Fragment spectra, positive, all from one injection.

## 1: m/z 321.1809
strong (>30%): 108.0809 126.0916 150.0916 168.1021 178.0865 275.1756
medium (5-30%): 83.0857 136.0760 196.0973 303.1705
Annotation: Ion C17H25N2O4+, likely [M+H]+ of C17H24N2O4; structure open. Retention 3.4 min.
Fragment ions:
  303.1705 C17H23N2O3+ (loss of H2O)
  275.1756 C16H23N2O2+ (loss of CH2O2)
  196.0973 C10H14NO3+
  178.0865 C10H12NO2+
  168.1021 C9H14NO2+
  150.0916 C9H12NO+
  136.0760 C8H10NO+
  126.0916 C7H12NO+
  108.0809 C7H10N+
  83.0857 C6H11+

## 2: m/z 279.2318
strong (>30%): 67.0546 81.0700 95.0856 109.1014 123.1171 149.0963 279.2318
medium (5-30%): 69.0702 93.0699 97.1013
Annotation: Ion formula C18H31O2+; adduct and structure open. Retention 4.6 min.
Fragment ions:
  279.2318 precursor
  149.0963 C10H13O+
  123.1171 C9H15+
  109.1014 C8H13+
  97.1013 C7H13+
  95.0856 C7H11+
  93.0699 C7H9+
  81.0700 C6H9+
  69.0702 C5H9+
  67.0546 C5H7+

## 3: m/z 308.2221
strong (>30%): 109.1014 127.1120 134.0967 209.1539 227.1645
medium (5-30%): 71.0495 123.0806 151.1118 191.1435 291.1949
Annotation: Ion formula C18H30NO3+; adduct and structure open. Retention 4.6 min.
Fragment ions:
  291.1949 C18H27O3+ (loss of NH3)
  227.1645 C13H23O3+ (loss of C5H7N)
  209.1539 C13H21O2+ (loss of C5H9NO)
  191.1435 C13H19O+
  151.1118 C10H15O+
  134.0967 C9H12N+
  127.1120 C8H15O+
  123.0806 C8H11O+
  109.1014 C8H13+
  71.0495 C4H7O+

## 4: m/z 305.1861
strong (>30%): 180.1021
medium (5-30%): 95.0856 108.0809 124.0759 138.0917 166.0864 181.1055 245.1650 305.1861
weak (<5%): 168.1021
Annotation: Ion formula C17H25N2O3+; adduct and structure open. Retention 3.1 min.
Fragment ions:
  305.1861 precursor
  245.1650 C15H21N2O+ (loss of C2H4O2)
  180.1021 C10H14NO2+
  168.1021 C9H14NO2+
  166.0864 C9H12NO2+
  138.0917 C8H12NO+
  124.0759 C7H10NO+
  108.0809 C7H10N+
  95.0856 C7H11+

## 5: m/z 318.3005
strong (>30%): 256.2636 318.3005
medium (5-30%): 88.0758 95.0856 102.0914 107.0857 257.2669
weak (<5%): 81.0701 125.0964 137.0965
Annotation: Ion formula C18H40NO3+; adduct and structure open. Retention 4.4 min.
Fragment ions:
  318.3005 precursor
  256.2636 C16H34NO+ (loss of C2H6O2)
  137.0965 C9H13O+
  125.0964 C8H13O+
  107.0857 C8H11+
  102.0914 C5H12NO+
  95.0856 C7H11+
  88.0758 C4H10NO+
  81.0701 C6H9+

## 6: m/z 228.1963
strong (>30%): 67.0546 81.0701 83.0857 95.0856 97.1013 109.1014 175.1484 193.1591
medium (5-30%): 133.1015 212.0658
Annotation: Ion formula C13H26NO2+; adduct and structure open. Class: Fatty Acyls. Retention 4.1 min.
Fragment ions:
  193.1591 C13H21O+ (loss of H2O + NH3)
  175.1484 C13H19+ (loss of 2 H2O + NH3)
  133.1015 C10H13+ (loss of C3H13NO2)
  109.1014 C8H13+
  97.1013 C7H13+
  95.0856 C7H11+
  83.0857 C6H11+
  81.0701 C6H9+
  67.0546 C5H7+

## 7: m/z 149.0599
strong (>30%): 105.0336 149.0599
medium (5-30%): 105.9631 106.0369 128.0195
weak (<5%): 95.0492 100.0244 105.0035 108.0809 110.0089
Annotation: Ion C9H9O2+, likely [M+H]+ of C9H8O2; structure open. Retention 3.4 min.
Fragment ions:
  149.0599 precursor
  105.0336 C7H5O+ (loss of C2H4O)
Ranked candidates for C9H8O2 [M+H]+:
  13% Vinyl benzoate, C=COC(=O)c1ccccc1
  5% 4,5-dihydrochromen-8-one, O=C1C=CCC2=C1OC=CC2
  82% not listed

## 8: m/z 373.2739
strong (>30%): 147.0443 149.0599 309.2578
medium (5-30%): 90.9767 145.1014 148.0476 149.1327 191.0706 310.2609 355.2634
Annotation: Ion formula C24H37O3+; adduct and structure open. Retention 4.7 min.
Fragment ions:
  355.2634 C24H35O2+ (loss of H2O)
  309.2578 C23H33+ (loss of CH2O2 + H2O)
  191.0706 C11H11O3+
  149.1327 C11H17+
  149.0599 C9H9O2+
  147.0443 C9H7O2+
  145.1014 C11H13+

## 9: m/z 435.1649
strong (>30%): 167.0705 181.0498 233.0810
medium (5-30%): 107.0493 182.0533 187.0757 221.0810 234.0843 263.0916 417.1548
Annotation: Ion C22H27O9+, likely [M+H]+ of C22H26O9; structure open. Class: Furanoid lignans. Retention 3.2 min.
Fragment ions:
  417.1548 C22H25O8+ (loss of H2O)
  263.0916 C14H15O5+
  233.0810 C13H13O4+
  221.0810 C12H13O4+
  187.0757 C12H11O2+
  181.0498 C9H9O4+
  167.0705 C9H11O3+
  107.0493 C7H7O+
Ranked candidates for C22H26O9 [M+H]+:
  45% Ciwujiatone, COc1cc(C(=O)C2COC(c3cc(OC)c(O)c(OC)c3)C2CO)cc(OC)c1O
  3% COc1cc(C2OCC3C2COC3(O)c2cc(OC)c(O)c(OC)c2)cc(OC)c1O (in silico)
  52% not listed

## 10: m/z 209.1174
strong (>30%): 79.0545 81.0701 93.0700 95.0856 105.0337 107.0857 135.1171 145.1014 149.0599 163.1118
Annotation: Ion formula C12H17O3+; adduct and structure open. Retention 3.6 min.
Fragment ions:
  163.1118 C11H15O+ (loss of CH2O2)
  149.0599 C9H9O2+ (loss of C3H8O)
  145.1014 C11H13+ (loss of CH2O2 + H2O)
  135.1171 C10H15+ (loss of C2H2O3)
  107.0857 C8H11+
  105.0337 C7H5O+
  95.0856 C7H11+
  93.0700 C7H9+
  81.0701 C6H9+
  79.0545 C6H7+

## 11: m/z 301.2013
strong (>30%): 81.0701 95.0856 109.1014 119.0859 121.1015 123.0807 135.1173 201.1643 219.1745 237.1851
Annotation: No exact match. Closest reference: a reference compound, O=C(O)CCCCCCCCCCC(=O)CCCCC(=O)O ([M+H]+ 315.2166), shifted by -14.0157 (-CH2). That gives C16H28O5 ([M+H]+). The formula is firmer than the structure. Retention 4.1 min.
Fragment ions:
  237.1851 C15H25O2+ (loss of CH2O2 + H2O)
  219.1745 C15H23O+ (loss of CH6O4)
  201.1643 C15H21+
  135.1173 C10H15+
  123.0807 C8H11O+
  121.1015 C9H13+
  119.0859 C9H11+
  109.1014 C8H13+
  95.0856 C7H11+
  81.0701 C6H9+

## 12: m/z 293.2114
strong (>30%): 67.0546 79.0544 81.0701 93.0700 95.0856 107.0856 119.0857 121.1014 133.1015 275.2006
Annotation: Ion formula C18H29O3+; adduct and structure open. Class: Fatty Acyls. Retention 4.6 min.
Fragment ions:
  275.2006 C18H27O2+ (loss of H2O)
  133.1015 C10H13+
  121.1014 C9H13+
  119.0857 C9H11+
  107.0856 C8H11+
  95.0856 C7H11+
  93.0700 C7H9+
  81.0701 C6H9+
  79.0544 C6H7+
  67.0546 C5H7+

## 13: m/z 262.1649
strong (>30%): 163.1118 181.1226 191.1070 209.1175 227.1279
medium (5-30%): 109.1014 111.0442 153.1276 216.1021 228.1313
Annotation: Ion C12H24NO5+, likely [M+NH4]+ of C12H20O5; structure open. Retention 3.3 min.
Fragment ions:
  227.1279 C12H19O4+ (loss of H2O + NH3)
  209.1175 C12H17O3+ (loss of 2 H2O + NH3)
  191.1070 C12H15O2+ (loss of H9NO3)
  181.1226 C11H17O2+ (loss of CH7NO3)
  163.1118 C11H15O+ (loss of CH9NO4)
  153.1276 C10H17O+
  111.0442 C6H7O2+
  109.1014 C8H13+
Ranked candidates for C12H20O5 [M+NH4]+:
  30% 4-Oxododecanedioic acid, O=C(O)CCCCCCCC(=O)CCC(=O)O
  4% 6-Oxododecanedioic acid, O=C(O)CCCCCC(=O)CCCCC(=O)O
  66% not listed

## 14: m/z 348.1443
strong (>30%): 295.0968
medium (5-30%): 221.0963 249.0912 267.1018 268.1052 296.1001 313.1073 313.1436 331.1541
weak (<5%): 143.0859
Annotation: Ion C18H22NO6+, likely [M+NH4]+ of C18H18O6; structure open. Retention 3.2 min.
Fragment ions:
  313.1073 C18H17O5+ (loss of H2O + NH3)
  295.0968 C18H15O4+ (loss of 2 H2O + NH3)
  267.1018 C17H15O3+ (loss of CH7NO3)
  249.0912 C17H13O2+ (loss of CH9NO4)
  221.0963 C16H13O+
Ranked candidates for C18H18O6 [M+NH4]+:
  21% O=C(O)CCc1ccc(O)c(-c2cc(CCC(=O)O)ccc2O)c1
  5% 2,2-bis(3-hydroxyphenyl)hexanedioic acid, O=C(O)CCCC(C(=O)O)(c1cccc(O)c1)c1cccc(O)c1
  74% not listed

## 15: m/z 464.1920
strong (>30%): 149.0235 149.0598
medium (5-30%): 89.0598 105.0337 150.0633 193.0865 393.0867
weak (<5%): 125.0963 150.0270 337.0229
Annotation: Ion C23H30NO9+, likely [M+NH4]+ of C23H26O9; structure open. Class: Benzene and substituted derivatives. Retention 4.3 min.
Fragment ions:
  193.0865 C11H13O3+
  149.0598 C9H9O2+
  149.0235 C8H5O3+
  105.0337 C7H5O+
  89.0598 C4H9O2+
Ranked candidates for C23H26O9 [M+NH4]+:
  23% O=C(OCCOCCOC(=O)c1ccccc1C(=O)OCCOCCO)c1ccccc1 (in silico)
  77% not listed

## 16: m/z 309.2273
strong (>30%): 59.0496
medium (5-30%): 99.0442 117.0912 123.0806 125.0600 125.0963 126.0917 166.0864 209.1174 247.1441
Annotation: Ion C15H33O6+, likely [M+H]+ of C15H32O6; structure open. Retention 3.1 min.
Fragment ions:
  125.0963 C8H13O+
  125.0600 C7H9O2+
  123.0806 C8H11O+
  117.0912 C6H13O2+
  99.0442 C5H7O2+
  59.0496 C3H7O+
Ranked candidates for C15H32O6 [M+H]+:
  20% PPG (5), CC(O)COC(C)COC(C)COC(C)COC(C)CO
  80% not listed

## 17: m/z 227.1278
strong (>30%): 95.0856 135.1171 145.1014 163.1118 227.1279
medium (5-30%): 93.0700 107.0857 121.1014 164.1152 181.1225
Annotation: Ion C12H19O4+, likely [M+H]+ of C12H18O4; structure open. Retention 3.6 min.
Fragment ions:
  227.1279 precursor
  181.1225 C11H17O2+ (loss of CH2O2)
  163.1118 C11H15O+ (loss of CH2O2 + H2O)
  145.1014 C11H13+ (loss of CH6O4)
  135.1171 C10H15+ (loss of C2H4O4)
  121.1014 C9H13+
  107.0857 C8H11+
  95.0856 C7H11+
  93.0700 C7H9+

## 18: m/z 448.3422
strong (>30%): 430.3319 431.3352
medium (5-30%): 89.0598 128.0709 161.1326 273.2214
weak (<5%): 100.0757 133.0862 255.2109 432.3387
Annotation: Ion formula C27H46NO4+; adduct and structure open. Class: Steroids and steroid derivatives. Retention 3.5 min.
Fragment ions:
  430.3319 C27H44NO3+ (loss of H2O)
  273.2214 C19H29O+
  161.1326 C12H17+
  128.0709 C6H10NO2+

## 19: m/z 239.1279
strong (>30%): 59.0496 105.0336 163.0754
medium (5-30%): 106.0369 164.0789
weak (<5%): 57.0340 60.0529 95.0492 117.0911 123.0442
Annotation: Ion C13H19O4+, likely [M+H]+ of C13H18O4; structure open. Retention 3.9 min.
Fragment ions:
  163.0754 C10H11O2+ (loss of C3H8O2)
  105.0336 C7H5O+
  59.0496 C3H7O+
  57.0340 C3H5O+
Ranked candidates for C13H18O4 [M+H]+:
  5% 1-(1-hydroxypropan-2-yloxy)propan-2-yl benzoate, CC(CO)OCC(C)OC(=O)c1ccccc1
  4% 3-(3-hydroxypropoxy)propyl benzoate, O=C(OCCCOCCCO)c1ccccc1
  3% 1-(2-hydroxypropoxy)propan-2-yl benzoate, CC(O)COCC(C)OC(=O)c1ccccc1
  88% not listed

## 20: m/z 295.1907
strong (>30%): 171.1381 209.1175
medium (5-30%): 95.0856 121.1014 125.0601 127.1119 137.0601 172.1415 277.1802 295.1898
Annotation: Ion formula C17H27O4+; adduct and structure open. Retention 4.4 min.
Fragment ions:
  295.1898 precursor
  277.1802 C17H25O3+ (loss of H2O)
  209.1175 C12H17O3+ (loss of C5H10O)
  171.1381 C10H19O2+
  137.0601 C8H9O2+
  127.1119 C8H15O+
  125.0601 C7H9O2+
  121.1014 C9H13+
  95.0856 C7H11+

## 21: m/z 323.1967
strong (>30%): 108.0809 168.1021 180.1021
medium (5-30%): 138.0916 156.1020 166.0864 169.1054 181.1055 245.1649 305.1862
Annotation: Ion formula probably C17H27N2O4+. Retention 3.1 min.
Fragment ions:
  305.1862 C17H25N2O3+ (loss of H2O)
  245.1649 C15H21N2O+ (loss of C2H6O3)
  180.1021 C10H14NO2+
  168.1021 C9H14NO2+
  166.0864 C9H12NO2+
  156.1020 C8H14NO2+
  138.0916 C8H12NO+
  108.0809 C7H10N+

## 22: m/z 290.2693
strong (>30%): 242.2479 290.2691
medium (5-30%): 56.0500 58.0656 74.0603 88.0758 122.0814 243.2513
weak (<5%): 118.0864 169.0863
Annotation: Ion formula C16H36NO3+; adduct and structure open. Retention 4.5 min.
Fragment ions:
  290.2691 precursor
  242.2479 C15H32NO+ (loss of CH4O2)
  122.0814 C4H12NO3+
  118.0864 C5H12NO2+
  88.0758 C4H10NO+
  74.0603 C3H8NO+
  58.0656 C3H8N+
  56.0500 C3H6N+

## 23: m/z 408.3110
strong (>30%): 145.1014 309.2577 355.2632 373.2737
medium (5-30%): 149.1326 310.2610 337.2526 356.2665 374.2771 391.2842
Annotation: [M+NH4]+ of C24H38O4. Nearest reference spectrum 12-Ketolithocholic acid, CC(CCC(=O)O)C1CCC2C3CCC4CC(O)CCC4(C)C3CC(=O)C12C; the fit is partial, so an isomer is as likely. Retention 4.7 min.
Fragment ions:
  391.2842 C24H39O4+ (loss of NH3)
  373.2737 C24H37O3+ (loss of H2O + NH3)
  355.2632 C24H35O2+ (loss of 2 H2O + NH3)
  337.2526 C24H33O+ (loss of H9NO3)
  309.2577 C23H33+ (loss of CH9NO4)
  149.1326 C11H17+
  145.1014 C11H13+

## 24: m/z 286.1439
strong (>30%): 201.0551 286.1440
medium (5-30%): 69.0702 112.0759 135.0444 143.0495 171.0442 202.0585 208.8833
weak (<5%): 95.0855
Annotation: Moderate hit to Piperine, c1cc2c(cc1C=CC=CC(=O)N1CCCCC1)OCO2; C17H19NO3 as [M+H]+. The formula is firmer than the structure. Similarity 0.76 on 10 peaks. Retention 4.6 min.
Fragment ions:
  286.1440 precursor
  201.0551 C12H9O3+ (loss of C5H11N)
  171.0442 C11H7O2+
  143.0495 C10H7O+
  135.0444 C8H7O2+
  112.0759 C6H10NO+
  69.0702 C5H9+

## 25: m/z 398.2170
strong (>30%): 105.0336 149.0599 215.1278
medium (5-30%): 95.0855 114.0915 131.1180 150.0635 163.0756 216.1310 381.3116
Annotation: Ion C20H32NO7+, likely [M+NH4]+ of C20H28O7; structure open. Retention 4.7 min.
Fragment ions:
  215.1278 C11H19O4+
  163.0756 C10H11O2+
  149.0599 C9H9O2+
  105.0336 C7H5O+
  95.0855 C7H11+
Ranked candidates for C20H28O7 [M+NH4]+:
  12% O=C(O)CCCCCCCC(=O)OCCOCCOC(=O)c1ccccc1 (in silico)
  4% C#CCOCCOCCOCCOCCOCCOC(=O)c1ccccc1
  84% not listed

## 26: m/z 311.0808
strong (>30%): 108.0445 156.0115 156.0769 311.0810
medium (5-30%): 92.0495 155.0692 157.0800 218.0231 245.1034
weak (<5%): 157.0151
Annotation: [M+H]+, C12H14N4O4S, n1c(NS(=O)(=O)c2ccc(N)cc2)cc(OC)nc1OC, Sulfadimethoxine [level 2] Ambiguous: Sulfadoxine (COc1ncnc(NS(=O)(=O)c2ccc(N)cc2)c1OC) fits too. Retention 3.4 min.
Fragment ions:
  311.0810 precursor
  245.1034 C12H13N4O2+ (loss of H2O2S)
  218.0231 C6H8N3O4S+ (loss of C6H7N)
  156.0769 C6H10N3O2+
  156.0115 C6H6NO2S+
  108.0445 C6H6NO+
  92.0495 C6H6N+

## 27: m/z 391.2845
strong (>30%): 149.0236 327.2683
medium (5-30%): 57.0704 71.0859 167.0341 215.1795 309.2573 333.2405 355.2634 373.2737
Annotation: Ion formula C24H39O4+; adduct and structure open. Retention 4.4 min.
Fragment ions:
  373.2737 C24H37O3+ (loss of H2O)
  355.2634 C24H35O2+ (loss of 2 H2O)
  327.2683 C23H35O+ (loss of CH2O2 + H2O)
  309.2573 C23H33+ (loss of CH6O4)
  215.1795 C16H23+
  167.0341 C8H7O4+
  149.0236 C8H5O3+
  71.0859 C5H11+
  57.0704 C4H9+

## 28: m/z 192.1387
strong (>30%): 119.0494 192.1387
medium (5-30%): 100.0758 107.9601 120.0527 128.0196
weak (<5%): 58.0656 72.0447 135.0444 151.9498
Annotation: Ion formula C12H18NO+; adduct and structure open. Retention 4.0 min.
Fragment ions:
  192.1387 precursor
  119.0494 C8H7O+ (loss of C4H11N)
  100.0758 C5H10NO+ (loss of C7H8)

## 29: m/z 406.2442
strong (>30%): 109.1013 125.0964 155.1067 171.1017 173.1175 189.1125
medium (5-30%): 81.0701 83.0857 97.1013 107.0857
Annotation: Ion C19H36NO8+, likely [M+NH4]+ of C19H32O8; structure open. Retention 4.1 min.
Fragment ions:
  189.1125 C9H17O4+
  173.1175 C9H17O3+
  171.1017 C9H15O3+
  155.1067 C9H15O2+
  125.0964 C8H13O+
  109.1013 C8H13+
  107.0857 C8H11+
  97.1013 C7H13+
  83.0857 C6H11+
  81.0701 C6H9+
Ranked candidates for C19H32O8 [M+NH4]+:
  20% 9-(8-carboxyoctanoyloxymethoxy)-9-oxononanoic acid, O=C(O)CCCCCCCC(=O)OCOC(=O)CCCCCCCC(=O)O
  3% O=C(O)CCCCCCCC(=O)OC(CCCCCCCC(=O)O)C(=O)O (in silico)
  77% not listed

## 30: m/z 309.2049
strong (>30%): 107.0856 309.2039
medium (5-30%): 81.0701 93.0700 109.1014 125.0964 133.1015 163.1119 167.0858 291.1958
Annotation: Not annotated. Retention 4.4 min.

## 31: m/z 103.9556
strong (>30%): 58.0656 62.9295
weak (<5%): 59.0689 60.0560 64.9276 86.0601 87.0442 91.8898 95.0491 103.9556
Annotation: No confident match or formula. Retention 4.3 min.

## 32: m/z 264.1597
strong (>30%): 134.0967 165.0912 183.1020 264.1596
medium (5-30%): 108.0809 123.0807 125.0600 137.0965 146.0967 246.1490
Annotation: Ion formula C15H22NO3+; adduct and structure open. Retention 4.2 min.
Fragment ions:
  264.1596 precursor
  246.1490 C15H20NO2+ (loss of H2O)
  183.1020 C10H15O3+ (loss of C5H7N)
  165.0912 C10H13O2+ (loss of C5H9NO)
  146.0967 C10H12N+
  137.0965 C9H13O+
  134.0967 C9H12N+
  125.0600 C7H9O2+
  123.0807 C8H11O+
  108.0809 C7H10N+

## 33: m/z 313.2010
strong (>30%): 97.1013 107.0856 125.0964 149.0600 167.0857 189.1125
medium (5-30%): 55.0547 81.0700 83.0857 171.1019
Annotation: Ion formula probably C17H29O5+. Retention 4.4 min.
Fragment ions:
  189.1125 C9H17O4+
  171.1019 C9H15O3+
  167.0857 C13H11+
  149.0600 C9H9O2+
  125.0964 C8H13O+
  107.0856 C8H11+
  97.1013 C7H13+
  83.0857 C6H11+
  81.0700 C6H9+
  55.0547 C4H7+

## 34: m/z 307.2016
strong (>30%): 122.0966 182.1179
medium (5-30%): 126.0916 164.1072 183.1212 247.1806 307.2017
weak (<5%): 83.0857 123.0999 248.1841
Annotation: Ion formula probably C17H27N2O3+. Retention 3.7 min.
Fragment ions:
  307.2017 precursor
  247.1806 C15H23N2O+ (loss of C2H4O2)
  182.1179 C10H16NO2+
  164.1072 C10H14NO+
  126.0916 C7H12NO+
  122.0966 C8H12N+

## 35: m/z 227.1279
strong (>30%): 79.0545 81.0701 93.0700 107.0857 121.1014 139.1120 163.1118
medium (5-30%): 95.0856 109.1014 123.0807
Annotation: Ion formula C12H19O4+; adduct and structure open. Retention 3.2 min.
Fragment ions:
  163.1118 C11H15O+ (loss of CH2O2 + H2O)
  139.1120 C9H15O+ (loss of C3H4O3)
  123.0807 C8H11O+
  121.1014 C9H13+
  109.1014 C8H13+
  107.0857 C8H11+
  95.0856 C7H11+
  93.0700 C7H9+
  81.0701 C6H9+
  79.0545 C6H7+

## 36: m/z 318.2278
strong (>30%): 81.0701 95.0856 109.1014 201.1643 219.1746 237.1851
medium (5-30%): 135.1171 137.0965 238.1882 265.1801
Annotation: Ion C16H32NO5+, likely [M+NH4]+ of C16H28O5; structure open. Retention 4.1 min.
Fragment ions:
  265.1801 C16H25O3+ (loss of 2 H2O + NH3)
  237.1851 C15H25O2+ (loss of CH7NO3)
  219.1746 C15H23O+ (loss of CH9NO4)
  201.1643 C15H21+
  137.0965 C9H13O+
  135.1171 C10H15+
  109.1014 C8H13+
  95.0856 C7H11+
  81.0701 C6H9+

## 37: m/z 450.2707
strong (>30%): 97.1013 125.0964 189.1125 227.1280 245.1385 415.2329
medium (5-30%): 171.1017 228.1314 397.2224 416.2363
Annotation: Ion formula probably C21H40NO9+. Retention 4.0 min.
Fragment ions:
  415.2329 C21H35O8+ (loss of H2O + NH3)
  397.2224 C21H33O7+ (loss of 2 H2O + NH3)
  245.1385 C12H21O5+
  227.1280 C12H19O4+
  189.1125 C9H17O4+
  171.1017 C9H15O3+
  125.0964 C8H13O+
  97.1013 C7H13+

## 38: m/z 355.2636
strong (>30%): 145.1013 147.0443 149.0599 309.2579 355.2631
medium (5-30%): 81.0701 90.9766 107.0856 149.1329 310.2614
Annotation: Ion formula C24H35O2+; adduct and structure open. Retention 4.7 min.
Fragment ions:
  355.2631 precursor
  309.2579 C23H33+ (loss of CH2O2)
  149.1329 C11H17+
  149.0599 C9H9O2+
  147.0443 C9H7O2+
  145.1013 C11H13+
  107.0856 C8H11+
  81.0701 C6H9+

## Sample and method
Organism: Homo sapiens
Instrument: Q Exactive
Study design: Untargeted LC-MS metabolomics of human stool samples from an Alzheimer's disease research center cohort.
Sample: material: stool
Title: U19 Stanford ADRC Samples
